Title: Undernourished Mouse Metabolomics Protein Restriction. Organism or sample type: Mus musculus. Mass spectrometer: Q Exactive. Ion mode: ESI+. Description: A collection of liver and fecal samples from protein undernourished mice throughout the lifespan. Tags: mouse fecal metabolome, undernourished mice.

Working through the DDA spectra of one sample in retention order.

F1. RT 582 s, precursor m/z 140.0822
Abundant (over 25%): 98.0715 [C4H8N3+] / 122.0715 [C6H8N3+] / 140.0820 [C6H10N3O+ (precursor)] | Less abundant (5 to 25%): 56.0499 [C3H6N+] / 57.0451 [C2H5N2+] / 58.0291 [C2H4NO+] / 58.0655 [C3H8N+] / 70.0653 [C4H8N+] / 71.0605 [C3H7N2+] / 81.0449 [C4H5N2+] / 95.0606 [C5H7N2+] / 97.0763 [C5H9N2+] / 99.0555 [C4H7N2O+] / 123.0921 | Low abundance (up to 5%): 68.0496 / 72.0446 / 82.0652 [C5H8N+] / 83.0605 / 99.0748 / 99.0919 / 108.0684 / 116.9722
Call: C6H10N3O+; most likely C6H9N3O as [M+H]+. No structure assigned. Confidence 0.95.

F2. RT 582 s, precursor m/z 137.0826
Abundant (over 25%): 55.0295 [C2H3N2+] / 96.0558 [C4H6N3+] / 137.0822 [C6H9N4+ (precursor)] | Less abundant (5 to 25%): 55.0421 / 59.0608 [C2H7N2+] / 68.0496 [C4H6N+] / 69.0448 [C3H5N2+] / 79.0292 [C4H3N2+] / 81.0449 [C4H5N2+] / 83.0606 [C4H7N2+] / 95.0605 [C5H7N2+] / 97.0636 / 108.0557 [C5H6N3+] / 110.0716 [C5H8N3+] / 120.0558 [C6H6N3+] | Low abundance (up to 5%): 54.0340 / 56.0372 / 56.0497 [C3H6N+] / 110.0787 / 114.0663
Call: The ion is C6H9N4+. Confidence 1.00.

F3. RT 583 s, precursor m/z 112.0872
Abundant (over 25%): 112.0872 [C5H10N3+ (precursor)] | Less abundant (5 to 25%): 70.0653 [C4H8N+] / 71.0605 [C3H7N2+] / 85.0761 [C4H9N2+] / 95.0605 [C5H7N2+] | Low abundance (up to 5%): 54.0342 [C3H4N+] / 56.0499 [C3H6N+] / 58.0654 [C3H8N+] / 59.0606 [C2H7N2+] / 68.0497 [C4H6N+] / 69.0449 [C3H5N2+] / 81.0449 [C4H5N2+] / 83.0605 [C4H7N2+] / 97.0636 / 97.0764
Call: The ion is C5H10N3+. Confidence 1.00.

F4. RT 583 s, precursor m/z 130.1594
Abundant (over 25%): 88.1122 [C5H14N+] / 130.1594 [C8H20N+ (precursor)] | Less abundant (5 to 25%): 57.0702 [C4H9+] / 59.0607 / 72.0809 [C4H10N+] / 74.0238 / 74.0966 [C4H12N+] | Low abundance (up to 5%): 60.0446 / 70.0653 / 84.0810 / 85.0762 / 86.0967 [C5H12N+] / 87.0043 / 112.0508
Call: The ion is C8H20N+. Confidence 1.00.

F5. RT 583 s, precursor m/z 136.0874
Abundant (over 25%): 68.0496 [C4H6N+] / 95.0606 [C5H7N2+] / 96.0685 / 109.0763 [C6H9N2+] / 136.0872 [C7H10N3+ (precursor)] | Less abundant (5 to 25%): 54.0342 [C3H4N+] / 91.0543 / 96.0559 [C4H6N3+] | Low abundance (up to 5%): 55.0295 [C2H3N2+] / 56.0498 / 69.0449 [C3H5N2+] / 81.0450 [C4H5N2+] / 82.0651 / 83.0604 [C4H7N2+] / 93.0449 [C5H5N2+] / 94.0654 / 97.0639 / 107.0606 [C6H7N2+] / 108.0558 / 118.0654 / 119.0607 [C7H7N2+]
Call: The ion is C7H10N3+. Confidence 1.00.

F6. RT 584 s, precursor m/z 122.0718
Abundant (over 25%): 81.0449 [C4H5N2+] / 122.0715 [C6H8N3+ (precursor)] | Less abundant (5 to 25%): 54.0342 [C3H4N+] / 82.0526 / 95.0606 [C5H7N2+] | Low abundance (up to 5%): 68.0497 [C4H6N+] / 80.0496 / 105.0448 [C6H5N2+] / 105.0700
Call: The ion is C6H8N3+. Confidence 1.00.

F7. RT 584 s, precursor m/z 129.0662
Abundant (over 25%): 59.0607 [C2H7N2+] / 60.0447 [C2H6NO+] / 70.0653 [C4H8N+] / 83.0605 [C4H7N2+] / 112.0953 | Less abundant (5 to 25%): 71.0686 / 85.0761 [C4H9N2+] / 86.0794 / 87.0918 / 88.0759 / 111.0919 | Low abundance (up to 5%): 71.0493 [C4H7O+] / 72.0810 / 86.0966
Call: The ion is C5H9N2O2+. Confidence 0.99.

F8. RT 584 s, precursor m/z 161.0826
Abundant (over 25%): 79.0292 [C4H3N2+] / 93.0450 [C5H5N2+] / 120.0559 [C6H6N3+] / 121.0637 [C6H7N3+•] / 161.0826 [C8H9N4+ (precursor)] | Less abundant (5 to 25%): 52.0186 [C3H2N+] / 66.0341 [C4H4N+] / 67.0292 [C3H3N2+] / 68.0497 [C4H6N+] / 134.0716 [C7H8N3+] / 138.0666 | Low abundance (up to 5%): 107.0601 / 122.0714 / 135.0672
Call: The ion is C8H9N4+. Confidence 1.00.

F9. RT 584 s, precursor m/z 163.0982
Abundant (over 25%): 54.0342 [C3H4N+] / 81.0448 [C4H5N2+] / 82.0527 / 122.0715 [C6H8N3+] / 123.0793 [C6H9N3+•] / 163.0980 [C8H11N4+ (precursor)] | Less abundant (5 to 25%): 95.0605 [C5H7N2+] / 136.0873 [C7H10N3+] / 140.0822 | Low abundance (up to 5%): 97.0762
Call: The ion is C8H11N4+. Confidence 1.00.

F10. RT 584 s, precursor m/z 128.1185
Abundant (over 25%): 70.0653 [C4H8N+] / 85.0762 [C4H9N2+] / 111.0919 [C6H11N2+] | Less abundant (5 to 25%): 59.0607 [C2H7N2+] / 128.1183 [C6H14N3+ (precursor)]
Call: The ion is C6H14N3+. Confidence 1.00.
Candidates for C6H13N3 [M+H]+, with the chance of each: 2-(2-methyl-4,5-dihydroimidazol-1-yl)ethanamine, CC1=NCCN1CCN, p=0.10; other, p=0.90

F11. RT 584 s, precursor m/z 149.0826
Abundant (over 25%): 67.0293 [C3H3N2+] | Less abundant (5 to 25%): 108.0687 [C6H8N2+•] / 122.0716 [C6H8N3+] / 149.0826 [C7H9N4+ (precursor)] | Low abundance (up to 5%): 108.0572
Call: The ion is C7H9N4+. Confidence 1.00.

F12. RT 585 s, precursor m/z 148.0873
Abundant (over 25%): 66.0341 [C4H4N+] / 107.0606 [C6H7N2+] / 148.0872 [C8H10N3+ (precursor)] | Less abundant (5 to 25%): 67.0293 [C3H3N2+] / 80.0496 [C5H6N+] / 105.0701 / 125.0713 | Low abundance (up to 5%): 64.9275 / 108.0686 / 123.9647 / 124.9681
Call: The ion is C8H10N3+. Confidence 1.00.

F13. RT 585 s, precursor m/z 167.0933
Abundant (over 25%): 125.0825 [C5H9N4+] | Less abundant (5 to 25%): 59.0607 [C2H7N2+] / 82.0652 [C5H8N+] / 85.0761 [C4H9N2+] / 109.0763 [C6H9N2+] / 121.0845 / 124.0873 [C6H10N3+] / 126.1029 / 150.1030 / 167.0929 [C7H11N4O+ (precursor)] | Low abundance (up to 5%): 56.0498 / 68.0497 / 70.0653 / 83.0604 [C4H7N2+] / 84.0810 [C5H10N+] / 110.0842 / 111.0919 / 112.0871
Call: C7H11N4O+; most likely C7H10N4O as [M+H]+. No structure assigned. Confidence 0.90.
Candidates for C7H10N4O [M+H]+, with the chance of each: CC(=O)Nc1nc(C)nc(C)n1 (in silico), p=0.09; CC(=O)Nc1nnc(C)c(C)n1 (in silico), p=0.05; N-(4-amino-2-methylpyrimidin-5-yl)acetamide, CC(=O)Nc1cnc(C)nc1N, p=0.04; other, p=0.82

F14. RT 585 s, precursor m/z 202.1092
Abundant (over 25%): 120.0559 [C6H6N3+] / 161.0825 [C8H9N4+] / 202.1091 [C10H12N5+ (precursor)] | Less abundant (5 to 25%): 68.0497 [C4H6N+] / 79.0292 [C4H3N2+] / 93.0449 [C5H5N2+] / 121.0637 / 134.0714 [C7H8N3+] / 179.0937 | Low abundance (up to 5%): 54.0342 [C3H4N+] / 66.0342 / 67.0293 / 95.0606 / 96.0446 / 119.0611 / 132.0560 / 142.1596 / 162.0901
Call: The ion is C10H12N5+. Confidence 1.00.

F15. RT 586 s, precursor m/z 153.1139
Abundant (over 25%): 70.0653 [C4H8N+] / 110.0715 [C5H8N3+] / 111.0918 [C6H11N2+] / 112.0872 [C5H10N3+] / 136.0872 [C7H10N3+] / 153.1137 [C7H13N4+ (precursor)] | Less abundant (5 to 25%): 68.0498 [C4H6N+] / 69.0448 [C3H5N2+] / 71.0605 [C3H7N2+] / 85.0761 [C4H9N2+] / 95.0606 [C5H7N2+] / 109.0761 [C6H9N2+] / 111.0797 | Low abundance (up to 5%): 54.0342 / 59.0606 [C2H7N2+] / 83.0603 [C4H7N2+] / 111.0671
Call: The ion is C7H13N4+. Confidence 1.00.

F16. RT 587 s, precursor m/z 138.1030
Abundant (over 25%): 56.0499 [C3H6N+] / 97.0763 [C5H9N2+] / 138.1028 [C7H12N3+ (precursor)] | Less abundant (5 to 25%): 68.0498 [C4H6N+] / 69.0450 [C3H5N2+] / 70.0289 / 70.0654 [C4H8N+] / 80.0496 [C5H6N+] / 81.0449 [C4H5N2+] / 82.0653 [C5H8N+] / 83.0605 [C4H7N2+] / 95.0606 [C5H7N2+] / 96.0558 [C4H6N3+] / 97.0398 / 111.0556 / 121.0763 [C7H9N2+] | Low abundance (up to 5%): 54.0342 / 58.0654 [C3H8N+] / 80.0369 / 94.0650 [C6H8N+] / 96.0810 / 98.0714 / 110.0713 / 111.0918
Call: The ion is C7H12N3+. Confidence 1.00.

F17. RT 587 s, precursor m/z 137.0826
Abundant (over 25%): 55.0295 [C2H3N2+] / 96.0558 [C4H6N3+] / 137.0823 [C6H9N4+ (precursor)] | Less abundant (5 to 25%): 55.0419 / 59.0606 [C2H7N2+] / 69.0449 [C3H5N2+] / 79.0294 [C4H3N2+] / 83.0605 [C4H7N2+] / 95.0607 [C5H7N2+] / 97.0638 / 108.0556 [C5H6N3+] / 110.0716 [C5H8N3+] / 120.0557 [C6H6N3+] | Low abundance (up to 5%): 56.0498 / 67.0293 / 68.0496 [C4H6N+] / 81.0450 [C4H5N2+] / 110.0789 / 114.0660
Call: The ion is C6H9N4+. Confidence 1.00.

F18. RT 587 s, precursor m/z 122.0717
Abundant (over 25%): 81.0449 [C4H5N2+] / 122.0716 [C6H8N3+ (precursor)] | Less abundant (5 to 25%): 54.0342 [C3H4N+] / 82.0527 / 95.0607 [C5H7N2+] | Low abundance (up to 5%): 68.0497 [C4H6N+] / 105.0452 [C6H5N2+] / 105.0702
Call: The ion is C6H8N3+. Confidence 1.00.

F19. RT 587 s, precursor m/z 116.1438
Abundant (over 25%): 74.0966 [C4H12N+] / 116.1437 [C7H18N+ (precursor)] | Less abundant (5 to 25%): 98.0967 | Low abundance (up to 5%): 70.0653 / 72.0810 [C4H10N+] / 81.0701
Call: C7H18N+; most likely C7H17N as [M+H]+. No structure assigned. Class: Organonitrogen compounds. Confidence 0.98.
Candidates for C7H17N [M+H]+, with the chance of each: N,N-diethylpropan-2-amine, CCN(CC)C(C)C, p=0.10; CCCN(CC)CC, p=0.06; other, p=0.84

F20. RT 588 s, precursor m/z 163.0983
Abundant (over 25%): 54.0342 [C3H4N+] / 81.0449 [C4H5N2+] / 82.0527 / 122.0716 [C6H8N3+] / 123.0794 [C6H9N3+•] / 163.0981 [C8H11N4+ (precursor)] | Less abundant (5 to 25%): 95.0605 [C5H7N2+] / 136.0872 [C7H10N3+] / 140.0821 | Low abundance (up to 5%): 97.0762 [C5H9N2+]
Call: The ion is C8H11N4+. Confidence 1.00.

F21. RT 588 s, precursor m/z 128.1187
Abundant (over 25%): 70.0653 [C4H8N+] / 85.0762 [C4H9N2+] / 111.0919 [C6H11N2+] | Less abundant (5 to 25%): 59.0607 [C2H7N2+] / 128.1184 [C6H14N3+ (precursor)]
Call: The ion is C6H14N3+. Confidence 1.00.
Candidates for C6H13N3 [M+H]+, with the chance of each: 2-(2-methyl-4,5-dihydroimidazol-1-yl)ethanamine, CC1=NCCN1CCN, p=0.10; other, p=0.90

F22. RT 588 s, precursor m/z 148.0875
Abundant (over 25%): 107.0606 [C6H7N2+] / 148.0872 [C8H10N3+ (precursor)] | Less abundant (5 to 25%): 66.0340 [C4H4N+] / 67.0293 [C3H3N2+] / 105.0700 / 125.0713 | Low abundance (up to 5%): 80.0497 [C5H6N+] / 108.0686 / 121.0762 / 123.9644 / 124.9680
Call: The ion is C8H10N3+. Confidence 1.00.
